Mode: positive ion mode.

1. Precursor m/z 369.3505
95.0853 (5, C7H11+), 109.1011 (7, C8H13+), 123.1168 (4, C9H15+), 135.1169 (10, C10H15+), 147.1169 (13, C11H15+), 149.1326 (6, C11H17+), 161.1326 (16, C12H17+), 163.1483 (4, C12H19+), 175.1482 (7, C13H19+), 189.1640 (5, C14H21+), 203.1795 (4, C15H23+), 215.1797 (5, C16H23+), 219.2107 (3, C16H27+), 229.1953 (4, C17H25+), 233.2265 (4, C17H29+), 243.2109 (6, C18H27+), 247.2420 (3, C18H31+), 257.2266 (5, C19H29+), 259.2421 (6, C19H31+), 273.2576 (3, C20H33+ (loss of C7H12)), 287.2735 (4, C21H35+ (loss of C6H10)), 369.3514 (100, C27H45+ precursor)
Which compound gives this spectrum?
Composition C27H45+; not identified further. Eluted at 29.0 min.

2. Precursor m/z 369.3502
95.0853 (9, C7H11+), 109.1011 (11, C8H13+), 121.1012 (5, C9H13+), 123.1168 (6, C9H15+), 135.1169 (17, C10H15+), 147.1170 (23, C11H15+), 149.1326 (10, C11H17+), 161.1326 (23, C12H17+), 163.1483 (5, C12H19+), 175.1483 (11, C13H19+), 189.1639 (7, C14H21+), 203.1796 (6, C15H23+), 215.1796 (9, C16H23+), 229.1953 (5, C17H25+), 233.2265 (6, C17H29+), 243.2110 (8, C18H27+), 247.2420 (4, C18H31+), 257.2267 (7, C19H29+), 259.2421 (9, C19H31+), 273.2579 (5, C20H33+ (loss of C7H12)), 287.2736 (6, C21H35+ (loss of C6H10)), 369.3516 (100, C27H45+ precursor)
Identity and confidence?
Composition C27H45+; not identified further. Class: Steroids and steroid derivatives. Eluted at 28.5 min.

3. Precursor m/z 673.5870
95.0854 (4), 109.1011 (4, C8H13+), 121.1012 (3), 123.1169 (3), 135.1169 (6, C10H15+), 147.1170 (9, C11H15+), 149.1327 (5, C11H17+), 161.1327 (9, C12H17+), 175.1484 (5, C13H19+), 189.1639 (2), 203.1797 (2), 215.1797 (3), 243.2109 (3), 257.2270 (2), 259.2420 (2), 305.2452 (100, C18H34NaO2+), 306.2485 (15), 369.3517 (26, C27H45+), 370.3551 (6), 673.5889 (64, C45H78NaO2+ precursor)
Best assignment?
C45H78NaO2+; most likely C45H78O2 as [M+Na]+. No structure assigned. Eluted at 28.7 min.

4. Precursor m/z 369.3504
95.0854 (5, C7H11+), 109.1011 (7, C8H13+), 121.1012 (3, C9H13+), 123.1169 (4, C9H15+), 135.1170 (11, C10H15+), 147.1170 (14, C11H15+), 149.1327 (7, C11H17+), 161.1327 (16, C12H17+), 163.1484 (4, C12H19+), 175.1483 (7, C13H19+), 189.1640 (5, C14H21+), 203.1797 (5, C15H23+), 215.1797 (5, C16H23+), 219.2109 (3, C16H27+), 229.1954 (3, C17H25+), 233.2267 (5, C17H29+), 243.2110 (6, C18H27+), 257.2267 (5, C19H29+), 259.2422 (6, C19H31+), 273.2580 (4, C20H33+ (loss of C7H12)), 287.2737 (5, C21H35+ (loss of C6H10)), 369.3516 (100, C27H45+ precursor)
Annotation?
Composition C27H45+; not identified further. Eluted at 29.4 min.

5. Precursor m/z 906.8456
95.0853 (24, C7H11+), 97.1009 (13, C7H13+), 109.1011 (18, C8H13+), 111.1166 (7, C8H15+), 121.1013 (7, C9H13+), 123.1168 (11, C9H15+), 135.1165 (8, C10H15+), 137.1318 (5, C10H17+), 149.1322 (3), 247.2425 (4, C18H31+), 265.2527 (17, C18H33O+), 267.2688 (12, C18H35O+), 268.2725 (4), 341.3038 (5, C21H41O3+), 577.5192 (11, C37H69O4+), 578.5228 (9), 605.5499 (100, C39H73O4+), 606.5538 (92), 607.5659 (57, C39H75O4+), 608.5695 (53), 633.5803 (11, C41H77O4+), 634.5845 (12)
Annotation?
triacylglycerol; TG 54:1; C57H108O6; [M+NH4]+. Eluted at 28.8 min.

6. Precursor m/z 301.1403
161.0895 (2), 171.1113 (8), 187.0586 (2), 191.2173 (3), 195.1104 (8), 216.1326 (8), 219.0701 (24), 221.1329 (5), 223.2833 (5), 233.1802 (6), 241.3039 (14), 243.0565 (7), 245.1154 (100, C13H18NaO3+ (loss of C3H4O)), 256.0585 (3), 257.2581 (10), 271.1205 (4), 273.3121 (2), 282.2922 (8), 283.2107 (27), 284.2940 (14)
Annotation?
Composition C16H22NaO4+; not identified further. Eluted at 30.8 min.

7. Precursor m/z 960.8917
95.0853 (18, C7H11+), 97.1010 (10, C7H13+), 109.1011 (14, C8H13+), 111.1168 (7, C8H15+), 121.1012 (9, C9H13+), 123.1168 (8, C9H15+), 135.1169 (10, C10H15+), 137.1325 (4, C10H17+), 149.1326 (6, C11H17+), 247.2422 (7, C18H31+), 265.2528 (22, C18H33O+), 575.5033 (7, C37H67O4+), 577.5194 (10, C37H69O4+), 603.5346 (53, C39H71O4+), 604.5375 (24), 659.5963 (7, C43H79O4+), 661.6127 (100, C43H81O4+), 662.6161 (52), 663.6295 (8, C43H83O4+), 664.6334 (5), 687.6282 (12, C45H83O4+), 688.6318 (7)
Which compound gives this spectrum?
Lipid: TG 58:2 (C61H114O6, [M+NH4]+). Eluted at 29.2 min.

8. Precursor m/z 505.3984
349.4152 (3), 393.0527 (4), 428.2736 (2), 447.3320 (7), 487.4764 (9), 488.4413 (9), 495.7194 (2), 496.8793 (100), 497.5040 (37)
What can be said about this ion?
No annotation. Eluted at 28.7 min.

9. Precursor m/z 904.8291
95.0854 (26, C7H11+), 97.1010 (9, C7H13+), 109.1010 (21, C8H13+), 111.1173 (5, C8H15+), 121.1010 (10, C9H13+), 123.1167 (7, C9H15+), 135.1169 (10, C10H15+), 137.1325 (5, C10H17+), 247.2413 (8, C18H31+), 265.2526 (28, C18H33O+), 266.2564 (6), 267.2691 (6, C18H35O+), 339.2909 (7, C21H39O3+), 341.3059 (5, C21H41O3+), 603.5342 (81, C39H71O4+), 604.5388 (51), 605.5499 (100, C39H73O4+), 606.5544 (76), 607.5605 (11), 608.5667 (8), 631.5665 (6, C41H75O4+), 632.5696 (7)
Annotation?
[M+NH4]+ of TG 54:2, C57H106O6 (rule-based lipid annotation). Eluted at 28.5 min.

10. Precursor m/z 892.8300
95.0852 (25, C7H11+), 97.1009 (14, C7H13+), 109.1010 (19, C8H13+), 111.1167 (8, C8H15+), 121.1011 (7, C9H13+), 123.1167 (11, C9H15+), 135.1168 (8, C10H15+), 137.1325 (7, C10H17+), 247.2422 (6, C18H31+), 253.2523 (7, C17H33O+), 265.2528 (17, C18H33O+), 267.2678 (7, C18H35O+), 577.5181 (14, C37H69O4+), 579.5332 (10, C37H71O4+), 591.5344 (100, C38H71O4+), 592.5379 (17), 593.5493 (94, C38H73O4+), 594.5538 (15), 605.5494 (80, C39H73O4+), 606.5532 (12), 619.5658 (32, C40H75O4+), 620.5680 (5)
Best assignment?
triacylglycerol; TG 53:1; C56H106O6; [M+NH4]+. Eluted at 28.6 min.

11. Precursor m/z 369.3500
95.0853 (5, C7H11+), 109.1011 (7, C8H13+), 121.1012 (3, C9H13+), 123.1168 (4, C9H15+), 135.1169 (11, C10H15+), 147.1170 (15, C11H15+), 149.1326 (6, C11H17+), 161.1327 (16, C12H17+), 163.1483 (3, C12H19+), 175.1483 (8, C13H19+), 189.1640 (5, C14H21+), 203.1796 (4, C15H23+), 215.1796 (6, C16H23+), 229.1954 (3, C17H25+), 233.2266 (5, C17H29+), 243.2110 (6, C18H27+), 247.2421 (3, C18H31+), 257.2267 (5, C19H29+), 259.2421 (6, C19H31+), 273.2579 (4, C20H33+ (loss of C7H12)), 287.2736 (4, C21H35+ (loss of C6H10)), 369.3516 (100, C27H45+ precursor)
Which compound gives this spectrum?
Composition C27H45+; not identified further. Eluted at 28.8 min.

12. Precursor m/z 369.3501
95.0854 (5, C7H11+), 109.1012 (7, C8H13+), 121.1013 (3, C9H13+), 123.1170 (4, C9H15+), 135.1170 (11, C10H15+), 147.1171 (15, C11H15+), 149.1328 (7, C11H17+), 161.1328 (16, C12H17+), 163.1484 (4, C12H19+), 175.1484 (7, C13H19+), 189.1641 (5, C14H21+), 203.1798 (5, C15H23+), 215.1798 (6, C16H23+), 229.1955 (4, C17H25+), 233.2267 (5, C17H29+), 243.2112 (6, C18H27+), 247.2423 (3, C18H31+), 257.2269 (5, C19H29+), 259.2423 (6, C19H31+), 273.2582 (4, C20H33+ (loss of C7H12)), 287.2739 (5, C21H35+ (loss of C6H10)), 369.3518 (100, C27H45+ precursor)
What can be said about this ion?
Composition C27H45+; not identified further. Eluted at 28.6 min.

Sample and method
Acquired on: LTQ Velos ETD
This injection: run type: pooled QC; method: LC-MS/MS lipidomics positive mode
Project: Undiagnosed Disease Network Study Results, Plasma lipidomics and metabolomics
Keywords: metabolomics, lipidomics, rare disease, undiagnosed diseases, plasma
